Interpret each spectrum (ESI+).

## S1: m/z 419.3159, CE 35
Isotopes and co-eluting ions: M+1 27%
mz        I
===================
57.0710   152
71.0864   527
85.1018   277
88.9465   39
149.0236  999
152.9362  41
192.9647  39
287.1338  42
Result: Formula only (level 4): ion C26H43O4+; adduct uncertain. Elutes at 621 s.
Fragment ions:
149.0236 C8H5O3+
85.1018 C6H13+
71.0864 C5H11+
57.0710 C4H9+

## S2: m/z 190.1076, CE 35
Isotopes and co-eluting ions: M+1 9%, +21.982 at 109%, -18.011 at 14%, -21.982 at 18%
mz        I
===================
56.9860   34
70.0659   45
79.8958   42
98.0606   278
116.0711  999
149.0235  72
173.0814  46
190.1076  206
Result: The ion is C8H16NO4+. Likely class: Carboxylic acids and derivatives. (p = 1.00). Elutes at 624 s.
Fragment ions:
190.1076 C8H16NO4+ (precursor)
173.0814 C8H13O4+ (loss of NH3)
116.0711 C5H10NO2+ (loss of C3H6O2)
98.0606 C5H8NO+ (loss of C3H8O3)
70.0659 C4H8N+ (loss of C4H8O4)

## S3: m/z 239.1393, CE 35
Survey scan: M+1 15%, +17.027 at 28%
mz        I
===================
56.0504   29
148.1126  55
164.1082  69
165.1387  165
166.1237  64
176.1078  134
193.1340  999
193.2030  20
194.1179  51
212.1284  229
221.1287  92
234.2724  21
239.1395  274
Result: The ion is C12H19N2O3+. Likely class: Carboxylic acids and derivatives. (p = 0.98). Elutes at 627 s.
Fragment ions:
239.1395 C12H19N2O3+ (precursor)
221.1287 C12H17N2O2+ (loss of H2O)
212.1284 C11H18NO3+ (loss of HCN)
194.1179 C11H16NO2+ (loss of CH3NO)
193.1340 C11H17N2O+ (loss of CH2O2)
176.1078 C11H14NO+ (loss of CH5NO2)
166.1237 C10H16NO+ (loss of C2H3NO2)
165.1387 C10H17N2+ (loss of C2H2O3)
164.1082 C10H14NO+ (loss of C2H5NO2)
148.1126 C10H14N+ (loss of C2H5NO3)
Chance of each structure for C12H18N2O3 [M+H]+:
O=C(O)C1C2CNCC(C2)C2CCCC(=O)N21 (4%)
2-amino-6-(2-formyl-5-methylpyrrol-1-yl)hexanoic acid, Cc1ccc(C=O)n1CCCCC(N)C(=O)O (in silico) (4%)
O=C(O)C1CC2(CN1)CC1(CCCC1)NC2=O (3%)
not listed (89%)

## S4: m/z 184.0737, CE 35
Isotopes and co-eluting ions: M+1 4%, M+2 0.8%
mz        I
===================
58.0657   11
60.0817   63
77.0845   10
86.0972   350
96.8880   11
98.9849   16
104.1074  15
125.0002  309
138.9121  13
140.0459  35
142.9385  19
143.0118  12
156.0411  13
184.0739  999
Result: The ion is C5H15NO4P+. (p = 1.00). Elutes at 634 s.
Fragment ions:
184.0739 C5H15NO4P+ (precursor)
125.0002 C2H6O4P+ (loss of C3H9N)
104.1074 C5H14NO+ (loss of HPO3)
98.9849 H4O4P+ (loss of C5H11N)
86.0972 C5H12N+ (loss of H3PO4)
60.0817 C3H10N+ (loss of C2H5O4P)

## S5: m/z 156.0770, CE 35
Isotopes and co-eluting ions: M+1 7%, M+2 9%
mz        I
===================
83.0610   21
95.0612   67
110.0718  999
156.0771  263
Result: histidine, NC(Cc1c[nH]cn1)C(=O)O; C6H9N3O2, [M+H]+. No standard was run. Likely class: Carboxylic acids and derivatives. (p = 0.90). Elutes at 634 s.
Fragment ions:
156.0771 C6H10N3O2+ (precursor)
110.0718 C5H8N3+ histidine immonium
95.0612 C5H7N2+ (loss of CH3NO2)
Chance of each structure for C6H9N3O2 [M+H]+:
histidine, NC(Cc1c[nH]cn1)C(=O)O (90%)
not listed (10%)

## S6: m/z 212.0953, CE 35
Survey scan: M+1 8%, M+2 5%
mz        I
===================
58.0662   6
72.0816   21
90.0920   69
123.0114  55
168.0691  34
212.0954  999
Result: The ion is C7H18NO4S+. Likely class: Organic sulfonic acids and derivatives. (p = 1.00). Elutes at 637 s.
Fragment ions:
212.0954 C7H18NO4S+ (precursor)
168.0691 C5H14NO3S+ (loss of C2H4O)
123.0114 C3H7O3S+ (loss of C4H11NO)
90.0920 C4H12NO+ (loss of C3H6O3S)
72.0816 C4H10N+ (loss of C3H8O4S)
58.0662 C3H8N+ (loss of C4H10O4S)

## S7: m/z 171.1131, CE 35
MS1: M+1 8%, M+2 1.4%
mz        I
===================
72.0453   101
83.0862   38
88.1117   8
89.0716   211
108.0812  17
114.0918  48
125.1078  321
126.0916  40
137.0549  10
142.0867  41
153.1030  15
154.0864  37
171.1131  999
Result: The ion is C8H15N2O2+. (p = 0.99). Elutes at 641 s.
Fragment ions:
171.1131 C8H15N2O2+ (precursor)
154.0864 C8H12NO2+ (loss of NH3)
153.1030 C8H13N2O+ (loss of H2O)
142.0867 C7H12NO2+ (loss of CH3N)
126.0916 C7H12NO+ (loss of CH3NO)
125.1078 C7H13N2+ (loss of CH2O2)
114.0918 C6H12NO+ (loss of C2H3NO)
108.0812 C7H10N+ (loss of CH5NO2)
89.0716 C3H9N2O+ (loss of C5H6O)
83.0862 C6H11+ (loss of C2H4N2O2)
72.0453 C3H6NO+ (loss of C5H9NO)
Chance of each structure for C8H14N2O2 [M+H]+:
1,5-diazecane-2,6-dione, O=C1CCCCNC(=O)CCN1 (10%)
not listed (90%)

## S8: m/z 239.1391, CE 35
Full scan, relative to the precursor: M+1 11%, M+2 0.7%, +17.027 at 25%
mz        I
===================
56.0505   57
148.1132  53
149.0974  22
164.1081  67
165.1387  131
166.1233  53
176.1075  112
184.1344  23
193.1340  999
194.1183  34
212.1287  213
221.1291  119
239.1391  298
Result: The ion is C12H19N2O3+. Likely class: Carboxylic acids and derivatives. (p = 0.98). Elutes at 650 s.
Fragment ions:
239.1391 C12H19N2O3+ (precursor)
221.1291 C12H17N2O2+ (loss of H2O)
212.1287 C11H18NO3+ (loss of HCN)
193.1340 C11H17N2O+ (loss of CH2O2)
176.1075 C11H14NO+ (loss of CH5NO2)
166.1233 C10H16NO+ (loss of C2H3NO2)
165.1387 C10H17N2+ (loss of C2H2O3)
164.1081 C10H14NO+ (loss of C2H5NO2)
148.1132 C10H14N+ (loss of C2H5NO3)
56.0505 C3H6N+ (loss of C9H13NO3)
Chance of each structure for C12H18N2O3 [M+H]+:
O=C(O)C1C2CNCC(C2)C2CCCC(=O)N21 (4%)
2-amino-6-(2-formyl-5-methylpyrrol-1-yl)hexanoic acid, Cc1ccc(C=O)n1CCCCC(N)C(=O)O (in silico) (4%)
O=C(O)C1CC2(CN1)CC1(CCCC1)NC2=O (3%)
not listed (89%)

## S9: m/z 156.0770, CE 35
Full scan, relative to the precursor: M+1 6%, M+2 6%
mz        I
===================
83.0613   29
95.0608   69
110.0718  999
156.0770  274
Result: histidine, NC(Cc1c[nH]cn1)C(=O)O; C6H9N3O2, [M+H]+. No standard was run. Likely class: Carboxylic acids and derivatives. (p = 0.90). Elutes at 657 s.
Fragment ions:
156.0770 C6H10N3O2+ (precursor)
110.0718 C5H8N3+ histidine immonium
95.0608 C5H7N2+ (loss of CH3NO2)
Chance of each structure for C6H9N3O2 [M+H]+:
histidine, NC(Cc1c[nH]cn1)C(=O)O (90%)
not listed (10%)

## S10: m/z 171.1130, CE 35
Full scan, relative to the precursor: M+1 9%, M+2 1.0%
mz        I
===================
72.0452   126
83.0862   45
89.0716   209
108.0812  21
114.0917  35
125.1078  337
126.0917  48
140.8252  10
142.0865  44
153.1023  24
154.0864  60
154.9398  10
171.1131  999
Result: The ion is C8H15N2O2+. (p = 0.99). Elutes at 664 s.
Fragment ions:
171.1131 C8H15N2O2+ (precursor)
154.0864 C8H12NO2+ (loss of NH3)
153.1023 C8H13N2O+ (loss of H2O)
142.0865 C7H12NO2+ (loss of CH3N)
126.0917 C7H12NO+ (loss of CH3NO)
125.1078 C7H13N2+ (loss of CH2O2)
114.0917 C6H12NO+ (loss of C2H3NO)
108.0812 C7H10N+ (loss of CH5NO2)
89.0716 C3H9N2O+ (loss of C5H6O)
83.0862 C6H11+ (loss of C2H4N2O2)
72.0452 C3H6NO+ (loss of C5H9NO)
Chance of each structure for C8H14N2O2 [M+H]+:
1,5-diazecane-2,6-dione, O=C1CCCCNC(=O)CCN1 (10%)
not listed (90%)

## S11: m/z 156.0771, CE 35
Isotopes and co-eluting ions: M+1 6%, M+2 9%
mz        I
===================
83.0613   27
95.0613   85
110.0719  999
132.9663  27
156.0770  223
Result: histidine, NC(Cc1c[nH]cn1)C(=O)O; C6H9N3O2, [M+H]+. No standard was run. Likely class: Carboxylic acids and derivatives. (p = 0.95). Elutes at 682 s.
Fragment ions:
156.0770 C6H10N3O2+ (precursor)
110.0719 C5H8N3+ histidine immonium
95.0613 C5H7N2+ (loss of CH3NO2)
Chance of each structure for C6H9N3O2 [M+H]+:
histidine, NC(Cc1c[nH]cn1)C(=O)O (95%)
not listed (5%)

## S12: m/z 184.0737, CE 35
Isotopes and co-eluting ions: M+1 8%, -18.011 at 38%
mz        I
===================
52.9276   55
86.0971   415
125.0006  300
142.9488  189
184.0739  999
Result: The ion is C5H15NO4P+. (p = 0.99). Elutes at 682 s.
Fragment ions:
184.0739 C5H15NO4P+ (precursor)
125.0006 C2H6O4P+ (loss of C3H9N)
86.0971 C5H12N+ (loss of H3PO4)

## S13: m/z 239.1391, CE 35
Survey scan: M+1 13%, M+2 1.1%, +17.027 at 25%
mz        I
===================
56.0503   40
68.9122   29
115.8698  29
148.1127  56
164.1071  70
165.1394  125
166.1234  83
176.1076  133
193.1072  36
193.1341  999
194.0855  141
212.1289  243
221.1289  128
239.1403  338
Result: The ion is C12H19N2O3+. Likely class: Carboxylic acids and derivatives. (p = 0.98). Elutes at 682 s.
Fragment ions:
239.1403 C12H19N2O3+ (precursor)
221.1289 C12H17N2O2+ (loss of H2O)
212.1289 C11H18NO3+ (loss of HCN)
193.1341 C11H17N2O+ (loss of CH2O2)
176.1076 C11H14NO+ (loss of CH5NO2)
166.1234 C10H16NO+ (loss of C2H3NO2)
165.1394 C10H17N2+ (loss of C2H2O3)
164.1071 C10H14NO+ (loss of C2H5NO2)
148.1127 C10H14N+ (loss of C2H5NO3)
Chance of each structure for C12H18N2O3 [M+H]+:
O=C(O)C1C2CNCC(C2)C2CCCC(=O)N21 (4%)
2-amino-6-(2-formyl-5-methylpyrrol-1-yl)hexanoic acid, Cc1ccc(C=O)n1CCCCC(N)C(=O)O (in silico) (4%)
O=C(O)C1CC2(CN1)CC1(CCCC1)NC2=O (3%)
not listed (89%)

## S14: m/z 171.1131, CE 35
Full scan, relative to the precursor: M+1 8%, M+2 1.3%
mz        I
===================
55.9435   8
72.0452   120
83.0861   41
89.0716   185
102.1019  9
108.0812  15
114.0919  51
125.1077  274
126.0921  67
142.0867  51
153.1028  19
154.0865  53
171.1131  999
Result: The ion is C8H15N2O2+. (p = 0.99). Elutes at 686 s.
Fragment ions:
171.1131 C8H15N2O2+ (precursor)
154.0865 C8H12NO2+ (loss of NH3)
153.1028 C8H13N2O+ (loss of H2O)
142.0867 C7H12NO2+ (loss of CH3N)
126.0921 C7H12NO+ (loss of CH3NO)
125.1077 C7H13N2+ (loss of CH2O2)
114.0919 C6H12NO+ (loss of C2H3NO)
108.0812 C7H10N+ (loss of CH5NO2)
89.0716 C3H9N2O+ (loss of C5H6O)
83.0861 C6H11+ (loss of C2H4N2O2)
72.0452 C3H6NO+ (loss of C5H9NO)
Chance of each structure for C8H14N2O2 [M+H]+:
1,5-diazecane-2,6-dione, O=C1CCCCNC(=O)CCN1 (10%)
not listed (90%)

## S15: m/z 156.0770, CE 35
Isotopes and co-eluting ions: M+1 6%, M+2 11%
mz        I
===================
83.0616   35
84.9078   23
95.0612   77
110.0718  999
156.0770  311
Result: histidine, NC(Cc1c[nH]cn1)C(=O)O; C6H9N3O2, [M+H]+. No standard was run. (p = 0.95). Elutes at 704 s.
Fragment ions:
156.0770 C6H10N3O2+ (precursor)
110.0718 C5H8N3+ histidine immonium
95.0612 C5H7N2+ (loss of CH3NO2)
Chance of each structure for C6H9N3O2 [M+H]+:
histidine, NC(Cc1c[nH]cn1)C(=O)O (95%)
not listed (5%)

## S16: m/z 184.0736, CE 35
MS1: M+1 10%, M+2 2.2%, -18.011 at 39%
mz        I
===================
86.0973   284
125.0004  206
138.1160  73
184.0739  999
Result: The ion is C5H15NO4P+. Likely class: Organic phosphoric acids and derivatives. (p = 0.92). Elutes at 704 s.
Fragment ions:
184.0739 C5H15NO4P+ (precursor)
125.0004 C2H6O4P+ (loss of C3H9N)
86.0973 C5H12N+ (loss of H3PO4)

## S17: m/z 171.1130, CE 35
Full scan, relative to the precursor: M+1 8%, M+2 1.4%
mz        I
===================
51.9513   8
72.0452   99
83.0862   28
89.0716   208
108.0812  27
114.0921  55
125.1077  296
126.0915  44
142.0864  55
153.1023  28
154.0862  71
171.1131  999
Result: The ion is C8H15N2O2+. (p = 0.99). Elutes at 707 s.
Fragment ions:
171.1131 C8H15N2O2+ (precursor)
154.0862 C8H12NO2+ (loss of NH3)
153.1023 C8H13N2O+ (loss of H2O)
142.0864 C7H12NO2+ (loss of CH3N)
126.0915 C7H12NO+ (loss of CH3NO)
125.1077 C7H13N2+ (loss of CH2O2)
114.0921 C6H12NO+ (loss of C2H3NO)
108.0812 C7H10N+ (loss of CH5NO2)
89.0716 C3H9N2O+ (loss of C5H6O)
83.0862 C6H11+ (loss of C2H4N2O2)
72.0452 C3H6NO+ (loss of C5H9NO)
Chance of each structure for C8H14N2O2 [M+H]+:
1,5-diazecane-2,6-dione, O=C1CCCCNC(=O)CCN1 (10%)
not listed (90%)

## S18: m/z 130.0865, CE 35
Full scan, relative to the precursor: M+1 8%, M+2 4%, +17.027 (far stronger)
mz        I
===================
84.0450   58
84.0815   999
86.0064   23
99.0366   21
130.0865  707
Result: C6H12NO2+; most likely C6H11NO2 as [M+H]+. No structure assigned. Likely class: Carboxylic acids and derivatives. (p = 0.95). Elutes at 711 s.
Fragment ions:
130.0865 C6H12NO2+ (precursor)
84.0815 C5H10N+ (loss of CH2O2)
84.0450 C4H6NO+ (loss of C2H6O)
Chance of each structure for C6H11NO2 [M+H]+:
Pipecolic acid, O=C(O)C1CCCCN1 (42%)
N-Methyl-L-proline, CN1CCCC1C(=O)O (4%)
not listed (54%)

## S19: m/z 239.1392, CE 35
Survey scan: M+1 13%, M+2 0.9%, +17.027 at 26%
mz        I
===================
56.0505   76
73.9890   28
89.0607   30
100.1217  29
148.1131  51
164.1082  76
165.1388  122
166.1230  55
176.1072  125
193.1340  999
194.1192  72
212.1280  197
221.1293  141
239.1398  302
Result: The ion is C12H19N2O3+. Likely class: Carboxylic acids and derivatives. (p = 0.98). Elutes at 711 s.
Fragment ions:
239.1398 C12H19N2O3+ (precursor)
221.1293 C12H17N2O2+ (loss of H2O)
212.1280 C11H18NO3+ (loss of HCN)
194.1192 C11H16NO2+ (loss of CH3NO)
193.1340 C11H17N2O+ (loss of CH2O2)
176.1072 C11H14NO+ (loss of CH5NO2)
166.1230 C10H16NO+ (loss of C2H3NO2)
165.1388 C10H17N2+ (loss of C2H2O3)
164.1082 C10H14NO+ (loss of C2H5NO2)
148.1131 C10H14N+ (loss of C2H5NO3)
56.0505 C3H6N+ (loss of C9H13NO3)
Chance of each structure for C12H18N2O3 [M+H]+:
O=C(O)C1C2CNCC(C2)C2CCCC(=O)N21 (4%)
2-amino-6-(2-formyl-5-methylpyrrol-1-yl)hexanoic acid, Cc1ccc(C=O)n1CCCCC(N)C(=O)O (in silico) (4%)
O=C(O)C1CC2(CN1)CC1(CCCC1)NC2=O (3%)
not listed (89%)

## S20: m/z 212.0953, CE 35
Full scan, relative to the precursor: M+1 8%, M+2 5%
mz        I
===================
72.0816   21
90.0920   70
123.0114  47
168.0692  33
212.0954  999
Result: The ion is C7H18NO4S+. Likely class: Organic sulfonic acids and derivatives. (p = 1.00). Elutes at 731 s.
Fragment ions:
212.0954 C7H18NO4S+ (precursor)
168.0692 C5H14NO3S+ (loss of C2H4O)
123.0114 C3H7O3S+ (loss of C4H11NO)
90.0920 C4H12NO+ (loss of C3H6O3S)
72.0816 C4H10N+ (loss of C3H8O4S)
Chance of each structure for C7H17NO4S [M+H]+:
C[N+](C)(CCO)CCCS(=O)(=O)[O-] (30%)
not listed (70%)

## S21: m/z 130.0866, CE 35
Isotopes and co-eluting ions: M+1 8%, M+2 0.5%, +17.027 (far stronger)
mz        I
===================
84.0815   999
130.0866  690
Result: C6H12NO2+; most likely C6H11NO2 as [M+H]+. No structure assigned. (p = 0.98). Elutes at 734 s.
Fragment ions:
130.0866 C6H12NO2+ (precursor)
84.0815 C5H10N+ (loss of CH2O2)
Chance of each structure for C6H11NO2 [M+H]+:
Pipecolic acid, O=C(O)C1CCCCN1 (31%)
not listed (69%)

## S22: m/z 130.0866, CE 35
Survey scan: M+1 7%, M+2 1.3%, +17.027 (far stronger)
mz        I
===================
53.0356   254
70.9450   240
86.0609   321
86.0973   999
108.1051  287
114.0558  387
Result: The ion is C6H12NO2+. (p = 0.99). Elutes at 738 s.
Fragment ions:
114.0558 C5H8NO2+ (loss of CH4)
86.0973 C5H12N+ (loss of CO2)
86.0609 C4H8NO+ (loss of C2H4O)

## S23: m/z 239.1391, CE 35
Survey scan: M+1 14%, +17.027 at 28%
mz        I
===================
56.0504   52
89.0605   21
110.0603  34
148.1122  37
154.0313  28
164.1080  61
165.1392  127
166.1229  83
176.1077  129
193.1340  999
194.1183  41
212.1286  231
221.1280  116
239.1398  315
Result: The ion is C12H19N2O3+. (p = 0.98). Elutes at 738 s.
Fragment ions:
239.1398 C12H19N2O3+ (precursor)
221.1280 C12H17N2O2+ (loss of H2O)
212.1286 C11H18NO3+ (loss of HCN)
194.1183 C11H16NO2+ (loss of CH3NO)
193.1340 C11H17N2O+ (loss of CH2O2)
176.1077 C11H14NO+ (loss of CH5NO2)
166.1229 C10H16NO+ (loss of C2H3NO2)
165.1392 C10H17N2+ (loss of C2H2O3)
164.1080 C10H14NO+ (loss of C2H5NO2)
56.0504 C3H6N+ (loss of C9H13NO3)
Chance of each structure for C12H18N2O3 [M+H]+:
O=C(O)C1C2CNCC(C2)C2CCCC(=O)N21 (4%)
2-amino-6-(2-formyl-5-methylpyrrol-1-yl)hexanoic acid, Cc1ccc(C=O)n1CCCCC(N)C(=O)O (in silico) (4%)
O=C(O)C1CC2(CN1)CC1(CCCC1)NC2=O (3%)
not listed (89%)

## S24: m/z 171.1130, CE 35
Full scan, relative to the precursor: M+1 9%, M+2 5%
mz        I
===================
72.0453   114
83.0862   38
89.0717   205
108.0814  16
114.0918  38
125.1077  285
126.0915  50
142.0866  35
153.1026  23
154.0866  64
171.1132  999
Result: The ion is C8H15N2O2+. (p = 0.99). Elutes at 741 s.
Fragment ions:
171.1132 C8H15N2O2+ (precursor)
154.0866 C8H12NO2+ (loss of NH3)
153.1026 C8H13N2O+ (loss of H2O)
142.0866 C7H12NO2+ (loss of CH3N)
126.0915 C7H12NO+ (loss of CH3NO)
125.1077 C7H13N2+ (loss of CH2O2)
114.0918 C6H12NO+ (loss of C2H3NO)
108.0814 C7H10N+ (loss of CH5NO2)
89.0717 C3H9N2O+ (loss of C5H6O)
83.0862 C6H11+ (loss of C2H4N2O2)
72.0453 C3H6NO+ (loss of C5H9NO)

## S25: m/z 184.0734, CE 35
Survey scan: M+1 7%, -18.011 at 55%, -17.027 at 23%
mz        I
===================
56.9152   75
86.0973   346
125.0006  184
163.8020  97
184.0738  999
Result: The ion is C5H15NO4P+. (p = 0.98). Elutes at 752 s.
Fragment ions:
184.0738 C5H15NO4P+ (precursor)
125.0006 C2H6O4P+ (loss of C3H9N)
86.0973 C5H12N+ (loss of H3PO4)

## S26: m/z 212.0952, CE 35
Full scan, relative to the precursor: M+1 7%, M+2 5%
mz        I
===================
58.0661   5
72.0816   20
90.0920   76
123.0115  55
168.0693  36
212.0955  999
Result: The ion is C7H18NO4S+. (p = 1.00). Elutes at 755 s.
Fragment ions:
212.0955 C7H18NO4S+ (precursor)
168.0693 C5H14NO3S+ (loss of C2H4O)
123.0115 C3H7O3S+ (loss of C4H11NO)
90.0920 C4H12NO+ (loss of C3H6O3S)
72.0816 C4H10N+ (loss of C3H8O4S)
58.0661 C3H8N+ (loss of C4H10O4S)

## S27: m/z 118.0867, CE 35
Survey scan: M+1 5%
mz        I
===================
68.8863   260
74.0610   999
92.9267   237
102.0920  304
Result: The ion is C5H12NO2+. (p = 1.00). Elutes at 758 s.
Fragment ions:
74.0610 C3H8NO+ (loss of C2H4O)

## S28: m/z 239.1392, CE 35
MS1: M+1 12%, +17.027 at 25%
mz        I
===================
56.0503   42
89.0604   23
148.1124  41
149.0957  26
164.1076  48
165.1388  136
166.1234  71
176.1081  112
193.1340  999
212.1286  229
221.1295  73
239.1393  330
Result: The ion is C12H19N2O3+. (p = 0.98). Elutes at 761 s.
Fragment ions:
239.1393 C12H19N2O3+ (precursor)
221.1295 C12H17N2O2+ (loss of H2O)
212.1286 C11H18NO3+ (loss of HCN)
193.1340 C11H17N2O+ (loss of CH2O2)
176.1081 C11H14NO+ (loss of CH5NO2)
166.1234 C10H16NO+ (loss of C2H3NO2)
165.1388 C10H17N2+ (loss of C2H2O3)
164.1076 C10H14NO+ (loss of C2H5NO2)
148.1124 C10H14N+ (loss of C2H5NO3)
56.0503 C3H6N+ (loss of C9H13NO3)
Chance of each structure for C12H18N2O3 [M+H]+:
O=C(O)C1C2CNCC(C2)C2CCCC(=O)N21 (4%)
2-amino-6-(2-formyl-5-methylpyrrol-1-yl)hexanoic acid, Cc1ccc(C=O)n1CCCCC(N)C(=O)O (in silico) (4%)
O=C(O)C1CC2(CN1)CC1(CCCC1)NC2=O (3%)
not listed (89%)

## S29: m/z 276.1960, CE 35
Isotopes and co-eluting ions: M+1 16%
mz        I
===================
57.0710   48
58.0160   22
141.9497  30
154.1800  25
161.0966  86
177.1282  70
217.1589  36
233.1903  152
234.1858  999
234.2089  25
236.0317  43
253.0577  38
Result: The ion is C17H26NO2+. (p = 0.93). Elutes at 762 s.
Fragment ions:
234.1858 C15H24NO+ (loss of C2H2O)
233.1903 C16H25O+ (loss of HNCO)
177.1282 C12H17O+ (loss of C5H9NO)
161.0966 C11H13O+ (loss of C6H13NO)
57.0710 C4H9+
Chance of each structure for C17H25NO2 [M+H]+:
CC(C)(C)c1cc(C2CC(=O)N2)cc(C(C)(C)C)c1O (in silico) (10%)
3-(3,5-ditert-butyl-2-hydroxyphenyl)prop-2-enamide, CC(C)(C)c1cc(C=CC(N)=O)c(O)c(C(C)(C)C)c1 (3%)
not listed (87%)

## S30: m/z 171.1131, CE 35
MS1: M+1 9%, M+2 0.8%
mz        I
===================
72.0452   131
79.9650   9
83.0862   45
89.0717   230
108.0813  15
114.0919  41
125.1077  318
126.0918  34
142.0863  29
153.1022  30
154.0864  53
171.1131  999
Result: The ion is C8H15N2O2+. (p = 0.99). Elutes at 765 s.
Fragment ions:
171.1131 C8H15N2O2+ (precursor)
154.0864 C8H12NO2+ (loss of NH3)
153.1022 C8H13N2O+ (loss of H2O)
142.0863 C7H12NO2+ (loss of CH3N)
126.0918 C7H12NO+ (loss of CH3NO)
125.1077 C7H13N2+ (loss of CH2O2)
114.0919 C6H12NO+ (loss of C2H3NO)
108.0813 C7H10N+ (loss of CH5NO2)
89.0717 C3H9N2O+ (loss of C5H6O)
83.0862 C6H11+ (loss of C2H4N2O2)
72.0452 C3H6NO+ (loss of C5H9NO)
Chance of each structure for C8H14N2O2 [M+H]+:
1,5-diazecane-2,6-dione, O=C1CCCCNC(=O)CCN1 (10%)
not listed (90%)

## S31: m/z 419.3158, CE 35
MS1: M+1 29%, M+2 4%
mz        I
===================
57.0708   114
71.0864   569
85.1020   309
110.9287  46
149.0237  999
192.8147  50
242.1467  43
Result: The ion is best explained as C26H43O4+. Elutes at 772 s.
Fragment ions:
149.0237 C8H5O3+
85.1020 C6H13+
71.0864 C5H11+
57.0708 C4H9+

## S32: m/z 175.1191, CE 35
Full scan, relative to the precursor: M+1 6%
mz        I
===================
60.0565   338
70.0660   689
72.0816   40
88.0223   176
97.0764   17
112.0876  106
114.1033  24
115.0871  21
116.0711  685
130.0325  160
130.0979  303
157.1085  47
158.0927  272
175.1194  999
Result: [M+H]+, C6H14N4O2, N=C(N)NCCCC(N)C(=O)O, Arginine [level 2]. Compound class: Organic acids and derivatives / Carboxylic acids and derivatives. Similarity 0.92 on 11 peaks. Elutes at 783 s.
Fragment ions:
175.1194 C6H15N4O2+ (precursor)
158.0927 C6H12N3O2+ (loss of NH3)
157.1085 C6H13N4O+ (loss of H2O)
130.0979 C5H12N3O+ (loss of CH3NO)
116.0711 C5H10NO2+ (*CCCC(N)C(=O)O)
115.0871 C5H11N2O+ (loss of CH4N2O)
114.1033 C5H12N3+ (loss of CH3NO2)
112.0876 C5H10N3+ (loss of CH5NO2)
97.0764 C5H9N2+ (loss of CH6N2O2)
72.0816 C4H10N+ (loss of C2H5N3O2)
70.0660 C4H8N+ (loss of C2H7N3O2)

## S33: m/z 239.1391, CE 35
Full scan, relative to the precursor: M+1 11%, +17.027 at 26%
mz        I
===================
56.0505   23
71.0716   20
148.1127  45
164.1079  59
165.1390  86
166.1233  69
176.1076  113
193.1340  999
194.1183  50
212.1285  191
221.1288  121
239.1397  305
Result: The ion is C12H19N2O3+. Likely class: Carboxylic acids and derivatives. (p = 0.98). Elutes at 786 s.
Fragment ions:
239.1397 C12H19N2O3+ (precursor)
221.1288 C12H17N2O2+ (loss of H2O)
212.1285 C11H18NO3+ (loss of HCN)
194.1183 C11H16NO2+ (loss of CH3NO)
193.1340 C11H17N2O+ (loss of CH2O2)
176.1076 C11H14NO+ (loss of CH5NO2)
166.1233 C10H16NO+ (loss of C2H3NO2)
165.1390 C10H17N2+ (loss of C2H2O3)
164.1079 C10H14NO+ (loss of C2H5NO2)
148.1127 C10H14N+ (loss of C2H5NO3)
Chance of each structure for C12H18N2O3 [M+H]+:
O=C(O)C1C2CNCC(C2)C2CCCC(=O)N21 (4%)
2-amino-6-(2-formyl-5-methylpyrrol-1-yl)hexanoic acid, Cc1ccc(C=O)n1CCCCC(N)C(=O)O (in silico) (4%)
O=C(O)C1CC2(CN1)CC1(CCCC1)NC2=O (3%)
not listed (89%)

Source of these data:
Organism: Mus musculus
Mass spectrometer: Thermo Q Exactive Orbitrap
Run details: material: fetal heart; treatment: 13C-glucose infusion of dam for 3 hours; health: diabetic pregnancy (hyperglycemic); genotype: Akita diabetic dam; time: embryonic day 10; chromatography: HILIC; SeQuant ZIC-HILIC (150 x 2.1mm,5um)
Data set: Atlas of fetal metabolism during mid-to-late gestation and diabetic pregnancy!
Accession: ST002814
